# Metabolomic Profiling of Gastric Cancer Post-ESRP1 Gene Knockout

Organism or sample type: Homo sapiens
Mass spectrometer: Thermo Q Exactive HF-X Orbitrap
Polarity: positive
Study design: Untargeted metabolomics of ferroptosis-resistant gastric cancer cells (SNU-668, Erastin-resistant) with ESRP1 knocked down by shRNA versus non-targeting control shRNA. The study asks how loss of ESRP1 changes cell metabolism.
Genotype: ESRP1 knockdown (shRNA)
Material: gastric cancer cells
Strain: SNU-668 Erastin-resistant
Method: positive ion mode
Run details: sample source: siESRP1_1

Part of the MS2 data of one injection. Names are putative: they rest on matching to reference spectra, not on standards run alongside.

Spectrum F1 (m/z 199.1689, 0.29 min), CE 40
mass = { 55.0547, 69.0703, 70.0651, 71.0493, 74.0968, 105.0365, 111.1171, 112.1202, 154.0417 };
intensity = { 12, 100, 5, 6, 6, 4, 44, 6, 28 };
annotation = ["C4H7+", "C5H9+", "", "C4H7O+", "", "", "C8H15+ loss of C4H8O2", "", ""]
ID: The ion is C12H23O2+.

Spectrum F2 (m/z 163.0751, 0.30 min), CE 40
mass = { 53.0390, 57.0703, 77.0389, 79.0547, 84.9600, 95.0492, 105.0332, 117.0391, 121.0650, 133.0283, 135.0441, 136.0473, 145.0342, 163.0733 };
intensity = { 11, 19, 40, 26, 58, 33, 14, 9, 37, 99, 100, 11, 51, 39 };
annotation = ["C4H5+", "", "C6H5+ loss of C4H6O2", "C6H7+ loss of C4H4O2", "", "C6H7O+ loss of C4H4O", "C7H5O+ loss of C3H6O", "", "C8H9O+ loss of C2H2O", "C8H5O2+ loss of C2H6", "C8H7O2+ loss of C2H4", "", "", ""]
ID: The ion is C10H11O2+.
Possible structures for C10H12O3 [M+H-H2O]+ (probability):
Ethyl 4-methoxybenzoate, CCOC(=O)c1ccc(OC)cc1 0.20
none of these 0.80

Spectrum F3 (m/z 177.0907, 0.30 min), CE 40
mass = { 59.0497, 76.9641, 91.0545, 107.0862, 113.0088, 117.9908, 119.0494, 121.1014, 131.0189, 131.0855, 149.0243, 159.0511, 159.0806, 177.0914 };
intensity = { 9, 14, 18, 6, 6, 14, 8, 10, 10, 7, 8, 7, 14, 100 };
annotation = ["C3H7O+", "", "C7H7+ loss of C4H6O2", "C8H11+ loss of C3H2O2", "", "", "C8H7O+ loss of C3H6O", "C9H13+ loss of C2O2", "", "C10H11+ loss of CH2O2", "", "", "C11H11O+ loss of H2O", "C11H13O2+ precursor"]
ID: The ion is C11H13O2+.
Possible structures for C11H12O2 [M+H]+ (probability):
Allyl phenylacetate, C=CCOC(=O)Cc1ccccc1 0.21
none of these 0.79

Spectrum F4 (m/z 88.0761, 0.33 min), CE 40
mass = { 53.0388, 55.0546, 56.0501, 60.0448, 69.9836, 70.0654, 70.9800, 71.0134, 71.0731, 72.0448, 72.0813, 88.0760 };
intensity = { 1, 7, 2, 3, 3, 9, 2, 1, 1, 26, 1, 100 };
annotation = ["C4H5+ loss of H2O + NH3", "", "C3H6N+ loss of CH4O", "C2H6NO+ loss of C2H4", "", "C4H8N+ loss of H2O", "", "", "", "C3H6NO+ loss of CH4", "", "C4H10NO+ precursor"]
ID: The ion is C4H10NO+.
Possible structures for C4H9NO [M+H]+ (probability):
Isobutyramide, CC(C)C(N)=O 0.34
Dimethylacetamide, CC(=O)N(C)C 0.17
Butyramide, CCCC(N)=O 0.13
2-amino-2-methylcyclopropan-1-ol, CC1(N)CC1O 0.04
butanal oxime, CCCC=NO 0.04
none of these 0.28

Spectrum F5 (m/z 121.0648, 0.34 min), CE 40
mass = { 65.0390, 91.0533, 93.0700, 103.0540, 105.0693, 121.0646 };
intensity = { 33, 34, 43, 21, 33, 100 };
annotation = ["C5H5+ loss of C3H4O", "C7H7+ loss of CH2O", "C7H9+ loss of CO", "C8H7+ loss of H2O", "", "C8H9O+ precursor"]
ID: The ion is C8H9O+.

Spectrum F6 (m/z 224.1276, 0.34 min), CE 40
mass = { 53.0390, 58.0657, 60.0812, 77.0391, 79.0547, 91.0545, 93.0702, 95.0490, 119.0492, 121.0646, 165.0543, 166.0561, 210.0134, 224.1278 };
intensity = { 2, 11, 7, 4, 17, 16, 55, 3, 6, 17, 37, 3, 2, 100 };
annotation = ["C4H5+", "C3H8N+", "C3H10N+", "C6H5+", "C6H7+", "C7H7+", "C7H9+", "C6H7O+", "C8H7O+", "C8H9O+", "C9H9O3+ loss of C3H9N", "", "", "C12H18NO3+ precursor"]
ID: The ion is C12H18NO3+.
Possible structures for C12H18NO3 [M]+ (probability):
tyrosine betaine, C[N+](C)(C)C(Cc1ccc(O)cc1)C(=O)O 0.10
C[N+](C)(C)CC(OC(=O)O)c1ccccc1 (in silico) 0.05
none of these 0.85

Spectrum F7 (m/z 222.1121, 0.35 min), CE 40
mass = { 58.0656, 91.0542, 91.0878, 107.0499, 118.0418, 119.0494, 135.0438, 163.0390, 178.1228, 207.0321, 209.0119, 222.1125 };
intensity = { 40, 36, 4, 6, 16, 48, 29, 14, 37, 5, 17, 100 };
annotation = ["C3H8N+", "C7H7+", "", "C7H7O+", "C8H6O+•", "C8H7O+", "C8H7O2+ loss of C4H9NO", "C9H7O3+ loss of C3H9N", "C11H16NO+ loss of CO2", "", "", "C12H16NO3+ precursor"]
ID: The ion is C12H16NO3+.

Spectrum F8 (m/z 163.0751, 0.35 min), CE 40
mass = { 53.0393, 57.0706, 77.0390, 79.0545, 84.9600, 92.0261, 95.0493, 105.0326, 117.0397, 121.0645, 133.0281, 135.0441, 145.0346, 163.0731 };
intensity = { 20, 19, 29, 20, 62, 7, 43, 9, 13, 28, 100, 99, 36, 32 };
annotation = ["C4H5+", "", "C6H5+ loss of C4H6O2", "C6H7+ loss of C4H4O2", "", "", "C6H7O+ loss of C4H4O", "", "", "C8H9O+ loss of C2H2O", "C8H5O2+ loss of C2H6", "C8H7O2+ loss of C2H4", "", ""]
ID: The ion is C10H11O2+.
Possible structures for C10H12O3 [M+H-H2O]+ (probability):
Ethyl 4-methoxybenzoate, CCOC(=O)c1ccc(OC)cc1 0.20
none of these 0.80

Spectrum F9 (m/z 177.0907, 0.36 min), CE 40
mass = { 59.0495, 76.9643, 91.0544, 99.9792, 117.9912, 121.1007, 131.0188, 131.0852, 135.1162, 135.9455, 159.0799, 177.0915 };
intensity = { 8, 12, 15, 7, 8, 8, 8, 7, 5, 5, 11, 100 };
annotation = ["C3H7O+", "", "C7H7+ loss of C4H6O2", "", "", "C9H13+ loss of C2O2", "", "C10H11+ loss of CH2O2", "", "", "C11H11O+ loss of H2O", "C11H13O2+ precursor"]
ID: The ion is C11H13O2+.
Possible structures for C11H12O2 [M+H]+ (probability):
Allyl phenylacetate, C=CCOC(=O)Cc1ccccc1 0.21
none of these 0.79

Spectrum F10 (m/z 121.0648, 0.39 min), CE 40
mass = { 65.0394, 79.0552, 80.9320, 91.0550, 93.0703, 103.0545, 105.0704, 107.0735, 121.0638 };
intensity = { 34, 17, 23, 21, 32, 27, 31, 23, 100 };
annotation = ["C5H5+ loss of C3H4O", "C6H7+ loss of C2H2O", "", "C7H7+ loss of CH2O", "C7H9+ loss of CO", "C8H7+ loss of H2O", "", "", "C8H9O+ precursor"]
ID: The ion is C8H9O+.

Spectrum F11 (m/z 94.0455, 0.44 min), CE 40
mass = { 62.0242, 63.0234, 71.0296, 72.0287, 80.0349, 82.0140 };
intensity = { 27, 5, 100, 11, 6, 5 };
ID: Not annotated.

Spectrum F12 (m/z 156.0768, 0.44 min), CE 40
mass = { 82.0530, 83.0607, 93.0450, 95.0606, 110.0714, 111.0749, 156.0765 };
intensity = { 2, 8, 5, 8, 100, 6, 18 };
annotation = ["", "C4H7N2+ (piece *Cc1cnc[nH]1)", "C5H5N2+ loss of CH5NO2", "C5H7N2+ loss of CH3NO2", "C5H8N3+ histidine immonium", "", "C6H10N3O2+ precursor"]
ID: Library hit: histidine; C6H9N3O2; [M+H]+; NC(Cc1cnc[nH]1)C(=O)O. Regioisomers cannot be ruled out by MS2.

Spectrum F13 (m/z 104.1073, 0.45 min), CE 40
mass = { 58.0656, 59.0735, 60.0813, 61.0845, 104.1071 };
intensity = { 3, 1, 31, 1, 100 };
annotation = ["C3H8N+ loss of C2H6O", "", "C3H10N+ loss of C2H4O", "", "C5H14NO+ precursor"]
ID: The ion is C5H14NO+. May be an in-source fragment.

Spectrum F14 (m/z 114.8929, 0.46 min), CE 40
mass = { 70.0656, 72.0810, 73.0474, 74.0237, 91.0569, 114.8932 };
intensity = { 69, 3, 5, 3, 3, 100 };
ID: No annotation.

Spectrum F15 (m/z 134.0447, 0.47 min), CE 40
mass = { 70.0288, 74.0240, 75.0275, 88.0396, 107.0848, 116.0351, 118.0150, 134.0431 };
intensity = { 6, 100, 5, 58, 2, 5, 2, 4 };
annotation = ["C3H4NO+ loss of CH2O2 + H2O", "C2H4NO2+ loss of C2H4O2", "", "C3H6NO2+ loss of CH2O2", "", "C4H6NO3+ loss of H2O", "", ""]
ID: Best structure, with high confidence: Aspartic acid, NC(CC(=O)O)C(=O)O (C4H7NO4, [M+H]+).
Possible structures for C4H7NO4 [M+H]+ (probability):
Aspartic acid, NC(CC(=O)O)C(=O)O 0.97
none of these 0.03

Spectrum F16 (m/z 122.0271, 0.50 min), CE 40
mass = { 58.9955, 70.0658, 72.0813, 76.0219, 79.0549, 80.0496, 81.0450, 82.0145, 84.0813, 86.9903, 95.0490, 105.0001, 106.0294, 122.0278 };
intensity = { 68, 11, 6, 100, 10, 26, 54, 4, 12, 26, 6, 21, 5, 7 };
annotation = ["C2H3S+ loss of CH5NO2", "", "", "C2H6NS+ loss of CH2O2", "", "", "", "", "", "C3H3OS+ loss of H2O + NH3", "", "C3H5O2S+ loss of NH3", "", "C3H8NO2S+ precursor"]
ID: Best structure, with high confidence: Cysteine, NC(CS)C(=O)O (C3H7NO2S, [M+H]+).
Possible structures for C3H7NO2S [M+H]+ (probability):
Cysteine, NC(CS)C(=O)O 0.93
none of these 0.07

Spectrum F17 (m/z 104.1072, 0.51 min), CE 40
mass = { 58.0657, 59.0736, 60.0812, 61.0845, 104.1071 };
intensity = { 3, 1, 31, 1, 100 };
annotation = ["C3H8N+ loss of C2H6O", "", "C3H10N+ loss of C2H4O", "", "C5H14NO+ precursor"]
ID: The ion is C5H14NO+. May be an in-source fragment.

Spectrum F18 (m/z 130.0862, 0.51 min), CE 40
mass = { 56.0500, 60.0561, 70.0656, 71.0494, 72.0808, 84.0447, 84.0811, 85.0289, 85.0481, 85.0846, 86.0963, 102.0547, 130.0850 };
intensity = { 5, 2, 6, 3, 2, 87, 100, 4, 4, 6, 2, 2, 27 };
annotation = ["C3H6N+ loss of C3H6O2", "", "C4H8N+ loss of C2H4O2", "", "", "C4H6NO+ loss of C2H6O", "C5H10N+ loss of CH2O2", "", "", "", "", "", "C6H12NO2+ precursor"]
ID: C6H12NO2+; most likely C6H11NO2 as [M+H]+. No structure assigned. Class: Carboxylic acids and derivatives.
Possible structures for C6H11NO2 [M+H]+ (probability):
Pipecolic acid, O=C(O)C1CCCCN1 0.35
none of these 0.65

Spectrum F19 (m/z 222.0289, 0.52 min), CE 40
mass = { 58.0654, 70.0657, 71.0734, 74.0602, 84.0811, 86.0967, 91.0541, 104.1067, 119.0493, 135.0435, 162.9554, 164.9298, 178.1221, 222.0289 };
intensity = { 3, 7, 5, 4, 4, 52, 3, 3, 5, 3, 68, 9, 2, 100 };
annotation = ["C3H8N+ dimethyliminium", "C4H8N+", "", "C3H8NO+", "C5H10N+", "C5H12N+", "", "C5H14NO+ choline", "", "", "C2H5KO4P+ loss of C3H9N", "", "", "C5H14KNO4P+ precursor"]
ID: Best structure, with high confidence: Phosphocholine, C[N+](C)(C)CCOP(=O)([O-])O (C5H14NO4P, [M+K]+).
Possible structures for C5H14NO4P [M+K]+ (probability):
Phosphocholine, C[N+](C)(C)CCOP(=O)([O-])O 0.94
none of these 0.06

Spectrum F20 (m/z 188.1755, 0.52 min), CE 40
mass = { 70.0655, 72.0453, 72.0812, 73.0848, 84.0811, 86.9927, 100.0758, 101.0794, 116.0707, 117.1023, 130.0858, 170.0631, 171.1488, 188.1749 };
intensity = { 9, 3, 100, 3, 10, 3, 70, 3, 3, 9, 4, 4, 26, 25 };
annotation = ["C4H8N+", "C3H6NO+", "C4H10N+ (piece *CCCCN)", "", "C5H10N+", "", "C5H10NO+ (piece *CCCNC(C)=O)", "", "", "C5H13N2O+ (piece *NCCCNC(C)=O)", "", "", "C9H19N2O+ loss of NH3", "C9H22N3O+ precursor"]
ID: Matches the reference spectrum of N1-Acetylspermidine. Formula C9H21N3O, ion [M+H]+, structure C(CCN)CNCCCNC(C)=O.

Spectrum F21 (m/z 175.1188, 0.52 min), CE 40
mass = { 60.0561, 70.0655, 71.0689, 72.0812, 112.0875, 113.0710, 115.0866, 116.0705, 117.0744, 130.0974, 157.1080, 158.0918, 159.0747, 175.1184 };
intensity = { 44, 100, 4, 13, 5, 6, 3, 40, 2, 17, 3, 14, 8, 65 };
annotation = ["", "C4H8N+", "", "C4H10N+", "C5H10N3+ loss of CH5NO2", "C5H9N2O+ loss of CH6N2O", "C5H11N2O+ loss of CH4N2O", "C5H10NO2+ (piece *CCCC(N)C(=O)O)", "", "C5H12N3O+ loss of CH3NO", "C6H13N4O+ loss of H2O", "C6H12N3O2+ loss of NH3", "", "C6H15N4O2+ precursor"]
ID: Arginine, C6H14N4O2, [M+H]+, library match (level 2). SMILES N=C(N)NCCCC(N)C(=O)O

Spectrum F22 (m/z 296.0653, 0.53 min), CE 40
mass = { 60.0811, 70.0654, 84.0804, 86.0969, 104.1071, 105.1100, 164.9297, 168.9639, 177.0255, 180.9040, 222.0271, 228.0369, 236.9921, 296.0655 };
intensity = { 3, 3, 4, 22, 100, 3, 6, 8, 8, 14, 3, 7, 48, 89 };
annotation = ["", "", "", "C5H12N+", "C5H14NO+ choline", "", "", "", "", "", "", "", "C5H11KO6P+ (piece *CCOP(=O)([O-])OCC(O)CO)", "C8H20KNO6P+ precursor"]
ID: Best structure, with high confidence: Glycero-3-phosphocholine, C[N+](C)(C)CCOP(=O)([O-])OCC(O)CO (C8H20NO6P, [M+K]+).
Possible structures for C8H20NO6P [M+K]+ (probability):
Glycero-3-phosphocholine, C[N+](C)(C)CCOP(=O)([O-])OCC(O)CO 0.92
none of these 0.08

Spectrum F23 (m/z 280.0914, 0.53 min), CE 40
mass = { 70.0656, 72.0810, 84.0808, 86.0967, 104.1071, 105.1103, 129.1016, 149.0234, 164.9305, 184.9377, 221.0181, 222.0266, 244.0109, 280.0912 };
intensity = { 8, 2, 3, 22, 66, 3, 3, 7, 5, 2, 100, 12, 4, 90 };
annotation = ["", "", "", "C5H12N+", "C5H14NO+ choline", "", "", "", "", "", "C5H11NaO6P+ (piece *CCOP(=O)([O-])OCC(O)CO)", "", "", "C8H20NNaO6P+ precursor"]
ID: [M+Na]+, C8H20NO6P, C[N+](C)(C)CCOP(=O)([O-])OCC(O)CO, Glycero-3-phosphocholine [level 2]

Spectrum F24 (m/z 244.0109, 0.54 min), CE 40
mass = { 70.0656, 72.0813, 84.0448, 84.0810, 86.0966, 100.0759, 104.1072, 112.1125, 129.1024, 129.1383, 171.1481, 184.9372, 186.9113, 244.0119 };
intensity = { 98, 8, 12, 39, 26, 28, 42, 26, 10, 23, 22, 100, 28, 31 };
annotation = ["C4H8N+", "C4H10N+", "C4H6NO+", "C5H10N+", "C5H12N+", "C5H10NO+", "", "", "", "", "", "C2H4KNaO4P+ loss of C3H9N", "", "C5H13KNNaO4P+ precursor"]
ID: The ion is C5H13KNNaO4P+. This ion alone may not settle the call.

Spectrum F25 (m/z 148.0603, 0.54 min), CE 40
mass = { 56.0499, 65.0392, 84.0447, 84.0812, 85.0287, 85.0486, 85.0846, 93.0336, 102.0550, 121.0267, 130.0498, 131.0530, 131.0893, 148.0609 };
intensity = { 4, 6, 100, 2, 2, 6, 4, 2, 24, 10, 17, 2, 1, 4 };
annotation = ["C3H6N+ loss of C2H4O4", "", "C4H6NO+ loss of CH2O2 + H2O", "", "C4H5O2+ loss of CH5NO2", "", "", "", "C4H8NO2+ loss of CH2O2", "", "C5H8NO3+ loss of H2O", "", "", "C5H10NO4+ precursor"]
ID: glutamic acid, C5H9NO4, [M+H]+, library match (level 2). SMILES NC(CCC(=O)O)C(=O)O Isomers are not excluded.

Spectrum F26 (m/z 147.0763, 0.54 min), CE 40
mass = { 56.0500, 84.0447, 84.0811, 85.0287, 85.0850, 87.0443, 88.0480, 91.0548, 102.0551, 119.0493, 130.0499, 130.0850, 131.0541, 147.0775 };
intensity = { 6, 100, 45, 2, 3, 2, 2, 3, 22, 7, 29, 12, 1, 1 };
annotation = ["C3H6N+ loss of C2H5NO3", "C4H6NO+ loss of CH5NO2", "", "C4H5O2+ loss of CH6N2O", "", "", "", "", "C4H8NO2+ loss of CH3NO", "", "C5H8NO3+ loss of NH3", "", "", "C5H11N2O3+ precursor"]
ID: C5H10N2O3, [M+H]+: Glutamine or an isomer (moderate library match). NC(CCC(=N)O)C(=O)O

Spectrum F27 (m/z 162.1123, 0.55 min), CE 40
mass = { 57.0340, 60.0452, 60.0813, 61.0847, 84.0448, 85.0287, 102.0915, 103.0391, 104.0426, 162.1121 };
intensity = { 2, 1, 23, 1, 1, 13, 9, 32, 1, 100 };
annotation = ["C3H5O+", "", "C3H10N+", "", "", "C4H5O2+ loss of C3H11NO", "C5H12NO+ loss of C2H4O2", "C4H7O3+ loss of C3H9N", "", "C7H16NO3+ precursor"]
ID: The ion is C7H16NO3+.

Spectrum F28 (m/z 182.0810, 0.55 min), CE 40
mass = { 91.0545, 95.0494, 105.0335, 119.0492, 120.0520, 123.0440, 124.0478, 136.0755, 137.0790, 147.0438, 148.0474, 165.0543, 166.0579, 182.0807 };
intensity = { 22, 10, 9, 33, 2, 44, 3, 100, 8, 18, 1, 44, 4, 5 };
annotation = ["C7H7+ loss of C2H5NO3", "C6H7O+ loss of C3H5NO2", "C7H5O+ loss of C2H7NO2", "C8H7O+ loss of CH5NO2", "", "C7H7O2+ loss of C2H5NO", "", "C8H10NO+ loss of CH2O2", "", "C9H7O2+ loss of H2O + NH3", "", "C9H9O3+ loss of NH3", "", "C9H12NO3+ precursor"]
ID: The ion is C9H12NO3+. Class: Carboxylic acids and derivatives.

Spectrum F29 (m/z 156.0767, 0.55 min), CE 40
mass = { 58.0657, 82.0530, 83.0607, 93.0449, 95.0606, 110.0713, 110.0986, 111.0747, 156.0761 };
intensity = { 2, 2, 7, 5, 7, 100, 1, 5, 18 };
annotation = ["", "", "C4H7N2+ (piece *Cc1cnc[nH]1)", "C5H5N2+ loss of CH5NO2", "C5H7N2+ loss of CH3NO2", "C5H8N3+ histidine immonium", "", "", "C6H10N3O2+ precursor"]
ID: Neutral formula C6H9N3O2 ([M+H]+); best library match histidine, SMILES NC(Cc1cnc[nH]1)C(=O)O.

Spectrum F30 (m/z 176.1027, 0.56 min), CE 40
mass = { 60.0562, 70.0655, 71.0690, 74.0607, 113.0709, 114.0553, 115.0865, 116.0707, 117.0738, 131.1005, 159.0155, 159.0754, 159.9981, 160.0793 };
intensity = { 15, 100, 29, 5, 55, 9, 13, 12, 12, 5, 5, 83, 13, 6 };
annotation = ["", "C4H8N+", "", "", "C5H9N2O+ loss of CH5NO2", "C5H8NO2+ loss of CH6N2O", "C5H11N2O+ loss of CH3NO2", "C5H10NO2+ (piece *CCCC(N)C(=O)O)", "", "", "", "", "", ""]
ID: Putatively Citrulline (C6H13N3O3, [M+H]+): NC(=O)NCCCC(N)C(=O)O

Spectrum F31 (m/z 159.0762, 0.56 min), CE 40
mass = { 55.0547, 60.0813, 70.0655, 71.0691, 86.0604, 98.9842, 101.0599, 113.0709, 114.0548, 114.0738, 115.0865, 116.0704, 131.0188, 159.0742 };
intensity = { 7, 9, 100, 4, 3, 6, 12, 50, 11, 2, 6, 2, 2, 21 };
annotation = ["C4H7+", "C3H10N+ loss of C3HNO3", "C4H8N+ loss of C2H3NO3", "", "", "", "C5H9O2+ loss of CH2N2O", "C5H9N2O+ loss of CH2O2", "C5H8NO2+ loss of CH3NO", "", "C5H11N2O+ loss of CO2", "", "", ""]
ID: The ion is C6H11N2O3+.

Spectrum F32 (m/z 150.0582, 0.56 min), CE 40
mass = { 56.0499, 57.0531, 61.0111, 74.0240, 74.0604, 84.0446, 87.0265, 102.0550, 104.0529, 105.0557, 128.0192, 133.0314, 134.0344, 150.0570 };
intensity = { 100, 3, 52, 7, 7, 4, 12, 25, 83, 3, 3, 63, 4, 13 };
annotation = ["C3H6N+ loss of C2H6O2S", "", "C2H5S+ loss of C3H7NO2", "C2H4NO2+ loss of C3H8S", "C3H8NO+ loss of C2H4OS", "C4H6NO+ loss of CH6OS", "C4H7S+ loss of CH5NO2", "C4H8NO2+ loss of CH4S", "C4H10NS+ loss of CH2O2", "", "", "C5H9O2S+ loss of NH3", "", "C5H12NO2S+ precursor"]
ID: Putatively Methionine (C5H11NO2S, [M+H]+): CSCCC(N)C(=O)O A positional isomer or stereoisomer could give the same spectrum.

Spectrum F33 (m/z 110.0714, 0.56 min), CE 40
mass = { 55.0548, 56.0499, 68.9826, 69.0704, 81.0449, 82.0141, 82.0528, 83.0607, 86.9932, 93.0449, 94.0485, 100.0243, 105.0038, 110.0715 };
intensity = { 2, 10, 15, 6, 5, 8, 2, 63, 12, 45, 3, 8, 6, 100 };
annotation = ["", "C3H6N+ loss of C2H2N2", "", "", "C4H5N2+ loss of CH3N", "", "", "C4H7N2+ loss of HCN", "", "C5H5N2+ loss of NH3", "", "", "", "C5H8N3+ precursor"]
ID: The ion is C5H8N3+. May be an in-source fragment.
